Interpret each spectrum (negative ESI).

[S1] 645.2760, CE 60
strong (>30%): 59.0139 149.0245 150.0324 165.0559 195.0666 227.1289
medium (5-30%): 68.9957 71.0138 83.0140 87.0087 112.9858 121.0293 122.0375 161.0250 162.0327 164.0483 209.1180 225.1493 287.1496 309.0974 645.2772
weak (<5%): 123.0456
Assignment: Ion C30H45O15-, likely [M-H]- of C30H46O15; structure open. RT = 6.6 min.
Fragment ions: 645.2772: C30H45O15- (precursor); 309.0974: C15H17O7-; 287.1496: C14H23O6-; 227.1289: C12H19O4-; 225.1493: C13H21O3-; 209.1180: C12H17O3-; 195.0666: C10H11O4-; 165.0559: C9H9O3-; 161.0250: C9H5O3-; 150.0324: C8H6O3-•; 149.0245: C8H5O3-; 123.0456: C7H7O2-; 121.0293: C7H5O2-; 87.0087: C3H3O3-; 83.0140: C4H3O2-; 71.0138: C3H3O2-; 59.0139: C2H3O2-

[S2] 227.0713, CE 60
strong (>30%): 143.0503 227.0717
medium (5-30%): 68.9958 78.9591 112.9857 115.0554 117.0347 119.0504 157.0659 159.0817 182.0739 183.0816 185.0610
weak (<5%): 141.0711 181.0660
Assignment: Ion formula C14H11O3-; adduct and structure open. RT = 6.6 min.
Fragment ions: 227.0717: C14H11O3- (precursor); 185.0610: C12H9O2-; 183.0816: C13H11O-; 181.0660: C13H9O-; 157.0659: C11H9O-; 143.0503: C10H7O-; 141.0711: C11H9-; 119.0504: C8H7O-; 117.0347: C8H5O-; 115.0554: C9H7-

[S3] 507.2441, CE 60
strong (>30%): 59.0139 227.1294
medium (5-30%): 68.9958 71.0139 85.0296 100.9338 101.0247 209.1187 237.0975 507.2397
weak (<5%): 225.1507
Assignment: Ion formula C23H39O12-; adduct and structure open. RT = 6.6 min.
Fragment ions: 507.2397: C23H39O12- (precursor); 237.0975: C9H17O7-; 227.1294: C12H19O4-; 225.1507: C13H21O3-; 209.1187: C12H17O3-; 101.0247: C4H5O3-; 85.0296: C4H5O2-; 71.0139: C3H3O2-; 59.0139: C2H3O2-

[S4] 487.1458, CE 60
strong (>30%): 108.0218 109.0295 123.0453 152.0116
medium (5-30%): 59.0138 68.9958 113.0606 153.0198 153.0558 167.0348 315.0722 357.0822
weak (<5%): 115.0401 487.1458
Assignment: Ion C21H27O13-, likely [M-H]- of C21H28O13; structure open. RT = 6.6 min.
Fragment ions: 487.1458: C21H27O13- (precursor); 357.0822: C15H17O10-; 315.0722: C13H15O9-; 167.0348: C8H7O4-; 153.0558: C8H9O3-; 153.0198: C7H5O4-; 152.0116: C7H4O4-•; 123.0453: C7H7O2-; 115.0401: C5H7O3-; 113.0606: C6H9O2-; 109.0295: C6H5O2-; 108.0218: C6H4O2-•; 59.0138: C2H3O2-

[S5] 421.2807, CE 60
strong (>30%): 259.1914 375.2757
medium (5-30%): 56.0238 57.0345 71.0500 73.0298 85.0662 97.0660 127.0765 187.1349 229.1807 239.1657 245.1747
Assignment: Ion formula C21H41O8-; adduct and structure open. Likely class: Prenol lipids. RT = 6.7 min.
Fragment ions: 375.2757: C20H39O6-; 259.1914: C14H27O4-; 229.1807: C13H25O3-; 187.1349: C10H19O3-; 127.0765: C7H11O2-; 97.0660: C6H9O-; 85.0662: C5H9O-; 73.0298: C3H5O2-; 71.0500: C4H7O-; 57.0345: C3H5O-

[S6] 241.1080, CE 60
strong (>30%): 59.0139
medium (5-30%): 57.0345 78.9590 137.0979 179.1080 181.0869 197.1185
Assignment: Ion formula C12H17O5-; adduct and structure open. RT = 6.4 min.
Fragment ions: 197.1185: C11H17O3-; 181.0869: C10H13O3-; 179.1080: C11H15O2-; 137.0979: C9H13O-; 59.0139: C2H3O2-; 57.0345: C3H5O-

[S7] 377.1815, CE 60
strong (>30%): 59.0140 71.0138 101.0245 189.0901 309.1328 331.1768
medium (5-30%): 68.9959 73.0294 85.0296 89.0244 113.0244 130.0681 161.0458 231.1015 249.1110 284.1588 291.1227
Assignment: Ion formula C17H29O9-; adduct and structure open. RT = 6.5 min.
Fragment ions: 331.1768: C16H27O7-; 161.0458: C6H9O5-; 113.0244: C5H5O3-; 101.0245: C4H5O3-; 89.0244: C3H5O3-; 85.0296: C4H5O2-; 73.0294: C3H5O2-; 71.0138: C3H3O2-; 59.0140: C2H3O2-

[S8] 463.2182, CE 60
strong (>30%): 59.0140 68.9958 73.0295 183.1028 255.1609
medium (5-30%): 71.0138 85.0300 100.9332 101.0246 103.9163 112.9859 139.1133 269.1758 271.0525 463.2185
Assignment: Ion formula probably C21H35O11-. RT = 6.7 min.
Fragment ions: 463.2185: C21H35O11- (precursor); 269.1758: C15H25O4-; 255.1609: C14H23O4-; 183.1028: C10H15O3-; 139.1133: C9H15O-; 101.0246: C4H5O3-; 85.0300: C4H5O2-; 73.0295: C3H5O2-; 71.0138: C3H3O2-; 59.0140: C2H3O2-

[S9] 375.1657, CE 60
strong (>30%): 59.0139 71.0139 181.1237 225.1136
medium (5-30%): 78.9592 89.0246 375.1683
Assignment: Ion C17H27O9-, likely [M-H]- of C17H28O9; structure open. RT = 6.4 min.
Fragment ions: 375.1683: C17H27O9- (precursor); 225.1136: C12H17O4-; 181.1237: C11H17O2-; 89.0246: C3H5O3-; 71.0139: C3H3O2-; 59.0139: C2H3O2-

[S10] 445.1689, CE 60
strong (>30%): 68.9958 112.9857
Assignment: Ion formula C18H30NaO11-; adduct and structure open. Another ion of the same compound would help confirm this. RT = 6.5 min.
Fragment ions: 112.9857: C2H2NaO4-; 68.9958: CH2NaO2-

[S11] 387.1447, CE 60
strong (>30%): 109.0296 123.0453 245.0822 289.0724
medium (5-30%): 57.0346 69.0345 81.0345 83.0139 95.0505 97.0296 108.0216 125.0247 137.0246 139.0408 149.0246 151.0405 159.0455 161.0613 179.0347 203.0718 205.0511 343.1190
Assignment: Ion C21H23O7-, likely [M-H]- of C21H24O7; structure open. Likely class: Flavonoids. RT = 6.6 min.
Fragment ions: 343.1190: C19H19O6-; 289.0724: C15H13O6-; 245.0822: C14H13O4-; 205.0511: C11H9O4-; 203.0718: C12H11O3-; 179.0347: C9H7O4-; 161.0613: C10H9O2-; 159.0455: C10H7O2-; 151.0405: C8H7O3-; 149.0246: C8H5O3-; 139.0408: C7H7O3-; 137.0246: C7H5O3-; 125.0247: C6H5O3-; 123.0453: C7H7O2-; 109.0296: C6H5O2-; 108.0216: C6H4O2-•; 97.0296: C5H5O2-; 95.0505: C6H7O-; 83.0139: C4H3O2-; 81.0345: C5H5O-; 69.0345: C4H5O-; 57.0346: C3H5O-

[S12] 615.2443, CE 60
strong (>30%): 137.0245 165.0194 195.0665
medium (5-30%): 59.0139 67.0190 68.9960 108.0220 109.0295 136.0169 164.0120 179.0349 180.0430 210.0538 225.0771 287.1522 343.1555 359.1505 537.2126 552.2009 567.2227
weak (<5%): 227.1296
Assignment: Ion C32H39O12-, likely [M-H]- of C32H40O12; structure open. RT = 6.6 min.
Fragment ions: 567.2227: C31H35O10-; 537.2126: C30H33O9-; 359.1505: C20H23O6-; 343.1555: C20H23O5-; 227.1296: C12H19O4-; 225.0771: C11H13O5-; 195.0665: C10H11O4-; 180.0430: C9H8O4-•; 179.0349: C9H7O4-; 165.0194: C8H5O4-; 137.0245: C7H5O3-; 109.0295: C6H5O2-; 67.0190: C4H3O-; 59.0139: C2H3O2-
Ranked candidates for C32H40O12 [M-H]-: COc1cc(C(O)C(CO)Oc2c(OC)cc(C3Oc4c(OC)cc(CCCO)cc4C3CO)cc2OC)cc(OC)c1O (in silico) (0.14); other (0.86)

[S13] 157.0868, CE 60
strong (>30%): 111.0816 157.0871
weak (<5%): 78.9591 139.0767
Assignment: Ion formula C8H13O3-; adduct and structure open. RT = 6.7 min.
Fragment ions: 157.0871: C8H13O3- (precursor); 139.0767: C8H11O2-; 111.0816: C7H11O-

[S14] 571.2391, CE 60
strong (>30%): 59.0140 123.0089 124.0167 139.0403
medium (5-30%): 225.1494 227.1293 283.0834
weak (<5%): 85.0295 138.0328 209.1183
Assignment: Ion formula C27H39O13-; adduct and structure open. RT = 6.6 min.
Fragment ions: 283.0834: C13H15O7-; 227.1293: C12H19O4-; 225.1494: C13H21O3-; 209.1183: C12H17O3-; 139.0403: C7H7O3-; 124.0167: C6H4O3-•; 85.0295: C4H5O2-; 59.0140: C2H3O2-

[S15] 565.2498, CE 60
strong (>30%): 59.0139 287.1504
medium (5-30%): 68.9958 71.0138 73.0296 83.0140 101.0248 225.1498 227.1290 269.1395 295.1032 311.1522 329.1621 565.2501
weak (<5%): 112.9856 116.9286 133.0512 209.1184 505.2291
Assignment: Ion C25H41O14-, likely [M-H]- of C25H42O14; structure open. RT = 6.6 min.
Fragment ions: 565.2501: C25H41O14- (precursor); 505.2291: C23H37O12-; 295.1032: C11H19O9-; 287.1504: C14H23O6-; 269.1395: C14H21O5-; 227.1290: C12H19O4-; 225.1498: C13H21O3-; 209.1184: C12H17O3-; 133.0512: C5H9O4-; 101.0248: C4H5O3-; 83.0140: C4H3O2-; 73.0296: C3H5O2-; 71.0138: C3H3O2-; 59.0139: C2H3O2-

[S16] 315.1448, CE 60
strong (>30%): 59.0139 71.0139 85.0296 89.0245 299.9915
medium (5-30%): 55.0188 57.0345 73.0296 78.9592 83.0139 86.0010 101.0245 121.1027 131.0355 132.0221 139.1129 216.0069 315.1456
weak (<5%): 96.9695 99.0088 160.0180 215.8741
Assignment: Ion formula C15H23O7-; adduct and structure open. RT = 6.4 min.
Fragment ions: 315.1456: C15H23O7- (precursor); 139.1129: C9H15O-; 131.0355: C5H7O4-; 121.1027: C9H13-; 101.0245: C4H5O3-; 99.0088: C4H3O3-; 89.0245: C3H5O3-; 85.0296: C4H5O2-; 83.0139: C4H3O2-; 73.0296: C3H5O2-; 71.0139: C3H3O2-; 59.0139: C2H3O2-; 57.0345: C3H5O-; 55.0188: C3H3O-

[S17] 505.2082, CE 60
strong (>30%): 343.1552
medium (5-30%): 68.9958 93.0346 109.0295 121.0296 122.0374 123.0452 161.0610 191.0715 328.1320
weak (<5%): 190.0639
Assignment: Ion C26H33O10-, likely [M-H]- of C26H34O10; structure open. Likely class: Lignan glycosides. RT = 6.7 min.
Fragment ions: 343.1552: C20H23O5-; 328.1320: C19H20O5-•; 191.0715: C11H11O3-; 161.0610: C10H9O2-; 123.0452: C7H7O2-; 122.0374: C7H6O2-•; 121.0296: C7H5O2-; 109.0295: C6H5O2-; 93.0346: C6H5O-
Ranked candidates for C26H34O10 [M-H]-: COc1cc(CC2COCC2Cc2ccc(OC3OC(CO)C(O)C(O)C3O)c(OC)c2)ccc1O (in silico) (0.13); other (0.87)

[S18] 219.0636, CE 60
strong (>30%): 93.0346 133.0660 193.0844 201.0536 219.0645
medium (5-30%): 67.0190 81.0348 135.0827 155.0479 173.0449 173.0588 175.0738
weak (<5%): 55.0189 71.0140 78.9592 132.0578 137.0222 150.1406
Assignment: Ion formula C10H12NaO4-; adduct and structure open. Another ion of the same compound would help confirm this. RT = 6.5 min.
Fragment ions: 219.0645: C10H12NaO4- (precursor); 201.0536: C10H10NaO3-; 175.0738: C9H12NaO2-; 173.0588: C9H10NaO2-; 155.0479: C9H8NaO-; 137.0222: C5H6NaO3-; 133.0660: C9H9O-; 93.0346: C6H5O-; 81.0348: C5H5O-; 71.0140: C3H3O2-; 67.0190: C4H3O-; 55.0189: C3H3O-

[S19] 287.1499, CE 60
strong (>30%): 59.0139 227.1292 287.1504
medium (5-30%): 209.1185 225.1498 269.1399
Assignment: Ion formula C14H23O6-; adduct and structure open. RT = 6.5 min.
Fragment ions: 287.1504: C14H23O6- (precursor); 269.1399: C14H21O5-; 227.1292: C12H19O4-; 225.1498: C13H21O3-; 209.1185: C12H17O3-; 59.0139: C2H3O2-

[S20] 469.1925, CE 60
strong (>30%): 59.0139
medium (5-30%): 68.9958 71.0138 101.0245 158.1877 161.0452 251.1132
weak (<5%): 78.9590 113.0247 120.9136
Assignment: Ion formula C19H33O13-; adduct and structure open. Likely class: Fatty Acyls. RT = 6.6 min.
Fragment ions: 251.1132: C10H19O7-; 161.0452: C6H9O5-; 113.0247: C5H5O3-; 101.0245: C4H5O3-; 71.0138: C3H3O2-; 59.0139: C2H3O2-

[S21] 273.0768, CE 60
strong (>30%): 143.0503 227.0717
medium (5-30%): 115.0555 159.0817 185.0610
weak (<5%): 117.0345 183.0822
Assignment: Ion formula C15H13O5-; adduct and structure open. Likely class: Stilbenes. RT = 6.7 min.
Fragment ions: 227.0717: C14H11O3-; 185.0610: C12H9O2-; 183.0822: C13H11O-; 159.0817: C11H11O-; 143.0503: C10H7O-; 117.0345: C8H5O-; 115.0555: C9H7-

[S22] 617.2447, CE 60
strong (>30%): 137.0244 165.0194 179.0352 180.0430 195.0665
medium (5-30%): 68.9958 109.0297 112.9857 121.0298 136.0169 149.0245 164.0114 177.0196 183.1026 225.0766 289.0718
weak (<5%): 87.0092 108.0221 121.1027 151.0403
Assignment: Ion formula C28H41O15-; adduct and structure open. RT = 6.4 min.
Fragment ions: 289.0718: C15H13O6-; 225.0766: C11H13O5-; 195.0665: C10H11O4-; 183.1026: C10H15O3-; 180.0430: C9H8O4-•; 179.0352: C9H7O4-; 177.0196: C9H5O4-; 165.0194: C8H5O4-; 151.0403: C8H7O3-; 149.0245: C8H5O3-; 137.0244: C7H5O3-; 136.0169: C7H4O3-•; 121.1027: C9H13-; 121.0298: C7H5O2-; 109.0297: C6H5O2-; 87.0092: C3H3O3-

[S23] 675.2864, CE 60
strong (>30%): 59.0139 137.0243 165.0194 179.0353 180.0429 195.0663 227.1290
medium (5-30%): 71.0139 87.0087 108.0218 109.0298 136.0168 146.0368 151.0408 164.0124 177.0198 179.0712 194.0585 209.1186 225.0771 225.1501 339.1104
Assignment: Best formula C31H48O16 as [M-H]-; not identified further. RT = 6.5 min.
Fragment ions: 227.1290: C12H19O4-; 225.1501: C13H21O3-; 225.0771: C11H13O5-; 209.1186: C12H17O3-; 195.0663: C10H11O4-; 194.0585: C10H10O4-•; 180.0429: C9H8O4-•; 179.0712: C10H11O3-; 179.0353: C9H7O4-; 177.0198: C9H5O4-; 165.0194: C8H5O4-; 151.0408: C8H7O3-; 137.0243: C7H5O3-; 136.0168: C7H4O3-•; 109.0298: C6H5O2-; 108.0218: C6H4O2-•; 87.0087: C3H3O3-; 71.0139: C3H3O2-; 59.0139: C2H3O2-

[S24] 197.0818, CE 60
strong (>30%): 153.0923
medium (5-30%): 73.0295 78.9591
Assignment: Ion C10H13O4-, likely [M-H]- of C10H14O4; structure open. RT = 6.4 min.
Fragment ions: 153.0923: C9H13O2-; 73.0295: C3H5O2-

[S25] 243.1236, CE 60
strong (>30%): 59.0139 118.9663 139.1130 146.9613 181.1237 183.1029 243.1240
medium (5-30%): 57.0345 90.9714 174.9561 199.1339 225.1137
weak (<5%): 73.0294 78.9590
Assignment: Ion formula C12H19O5-; adduct and structure open. RT = 6.7 min.
Fragment ions: 243.1240: C12H19O5- (precursor); 225.1137: C12H17O4-; 199.1339: C11H19O3-; 183.1029: C10H15O3-; 181.1237: C11H17O2-; 139.1130: C9H15O-; 73.0294: C3H5O2-; 59.0139: C2H3O2-; 57.0345: C3H5O-

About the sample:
Organism: Quercus ilex
MS platform: Thermo Q Exactive Orbitrap
This injection: material: leaf; method: negative mode; time: day 12; treatment: combined stress (P. cinnamomi inoculation plus drought); chromatography: Reversed phase; ACQUITY UPLC BEH C18 (100 x 2.1mm,1.7um)
Data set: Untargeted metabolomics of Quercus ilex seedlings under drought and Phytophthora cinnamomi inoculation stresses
